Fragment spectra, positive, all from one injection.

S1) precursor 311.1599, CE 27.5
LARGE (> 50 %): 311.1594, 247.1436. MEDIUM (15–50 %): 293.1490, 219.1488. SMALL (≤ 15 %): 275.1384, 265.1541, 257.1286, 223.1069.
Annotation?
C15H23N2O5+; most likely C15H22N2O5 as [M+H]+. No structure assigned. Estimated probability 0.95.
Peak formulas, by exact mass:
  219.1488 = C13H19N2O+ (C2H4O4 lost)
  247.1436 = C14H19N2O2+ (CH2O2 + H2O lost)
  257.1286 = C15H17N2O2+ (3 H2O lost)
  265.1541 = C14H21N2O3+ (CH2O2 lost)
  275.1384 = C15H19N2O3+ (2 H2O lost)
  293.1490 = C15H21N2O4+ (H2O lost)
  311.1594 = C15H23N2O5+ precursor

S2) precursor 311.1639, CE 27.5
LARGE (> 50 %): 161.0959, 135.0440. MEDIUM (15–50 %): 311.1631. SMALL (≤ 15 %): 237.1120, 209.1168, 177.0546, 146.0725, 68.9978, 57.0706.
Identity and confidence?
[M+H]+ of Avobenzone (C20H22O3); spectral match. COc1ccc(C(=O)CC(=O)c2ccc(C(C)(C)C)cc2)cc1. (Phenylpropanoids and polyketides / Linear 1,3-diarylpropanoids).
Peak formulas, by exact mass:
  57.0706 = C4H9+ from *C(C)(C)C
  68.9978 = C3HO2+
  135.0440 = C8H7O2+ methylenedioxybenzyl or methoxybenzoyl
  161.0959 = C11H13O+ from *C(=O)c1ccc(C(C)(C)C)cc1
  177.0546 = C10H9O3+ from *C(=O)CC(=O)c1ccc(OC)cc1
  311.1631 = C20H23O3+ precursor

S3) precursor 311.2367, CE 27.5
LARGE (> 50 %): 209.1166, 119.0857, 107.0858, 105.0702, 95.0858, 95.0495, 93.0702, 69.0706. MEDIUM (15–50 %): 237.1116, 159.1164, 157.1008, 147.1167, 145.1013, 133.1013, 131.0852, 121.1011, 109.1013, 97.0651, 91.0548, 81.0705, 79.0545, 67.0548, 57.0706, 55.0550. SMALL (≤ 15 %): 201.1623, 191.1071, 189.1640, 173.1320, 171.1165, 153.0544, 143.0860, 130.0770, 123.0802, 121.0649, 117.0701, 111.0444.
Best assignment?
The ion is C22H31O+. Estimated probability 0.99.
Peak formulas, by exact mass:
  55.0550 = C4H7+
  57.0706 = C4H9+
  67.0548 = C5H7+
  69.0706 = C5H9+
  79.0545 = C6H7+
  81.0705 = C6H9+
  91.0548 = C7H7+
  93.0702 = C7H9+
  95.0495 = C6H7O+
  95.0858 = C7H11+
  97.0651 = C6H9O+
  105.0702 = C8H9+
  107.0858 = C8H11+
  109.1013 = C8H13+
  117.0701 = C9H9+
  119.0857 = C9H11+
  121.0649 = C8H9O+
  121.1011 = C9H13+
  123.0802 = C8H11O+
  131.0852 = C10H11+
  133.1013 = C10H13+
  143.0860 = C11H11+
  145.1013 = C11H13+
  147.1167 = C11H15+
  157.1008 = C12H13+
  159.1164 = C12H15+
  171.1165 = C13H15+
  173.1320 = C13H17+
  189.1640 = C14H21+
Possible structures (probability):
  Desogestrel, C#CC1(O)CCC2C3CCC4=CCCCC4C3C(=C)CC21CC as [M+H]+: 0.07
  CC(C=CC=C(C)C1=CC2=C(C)CCCC2(C)CCC1)=CC=O as [M+H]+: 0.07
  CC(C=CC=C(C)C1=CC2=C(CCC1)CCCC2(C)C)=CC=O as [M+H]+: 0.06
  CC12Cc3cocc3CC1CCC1C2CCC2(C)C1CCC2(C)O as [M+H-H2O]+: 0.04
  not listed: 0.76

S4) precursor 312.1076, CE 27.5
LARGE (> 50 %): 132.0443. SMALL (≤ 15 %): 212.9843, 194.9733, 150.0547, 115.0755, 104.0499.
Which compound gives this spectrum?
C14H18NO7+; most likely C14H17NO7 as [M+H]+. No structure assigned. Estimated probability 0.98.
Peak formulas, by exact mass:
  104.0499 = C7H6N+
  115.0755 = C6H11O2+
  132.0443 = C8H6NO+
  150.0547 = C8H8NO2+
Possible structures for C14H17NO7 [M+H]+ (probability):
  OCC1OC(OC2C(O)=Nc3ccccc32)C(O)C(O)C1O: 0.36
  Dhurrin, N#CC(OC1OC(CO)C(O)C(O)C1O)c1ccc(O)cc1: 0.06
  N#CC(OC1OC(CO)C(O)C(O)C1O)c1cccc(O)c1: 0.06
  OCC1OC(On2cc(O)c3ccccc32)C(O)C(O)C1O: 0.05
  not listed: 0.47

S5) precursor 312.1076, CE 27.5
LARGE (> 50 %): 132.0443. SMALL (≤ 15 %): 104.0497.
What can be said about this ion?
C14H18NO7+; most likely C14H17NO7 as [M+H]+. No structure assigned. Estimated probability 0.99.
Peak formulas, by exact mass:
  104.0497 = C7H6N+
  132.0443 = C8H6NO+
Possible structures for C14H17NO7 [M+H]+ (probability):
  OCC1OC(OC2C(O)=Nc3ccccc32)C(O)C(O)C1O: 0.36
  Dhurrin, N#CC(OC1OC(CO)C(O)C(O)C1O)c1ccc(O)cc1: 0.06
  N#CC(OC1OC(CO)C(O)C(O)C1O)c1cccc(O)c1: 0.06
  OCC1OC(On2cc(O)c3ccccc32)C(O)C(O)C1O: 0.05
  not listed: 0.47

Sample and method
Species named by the depositors: Cycas revoluta
MS platform: Q Exactive
Dataset: Reference metabolome of Cycas revoluta, several tissues, redundant spectra removed
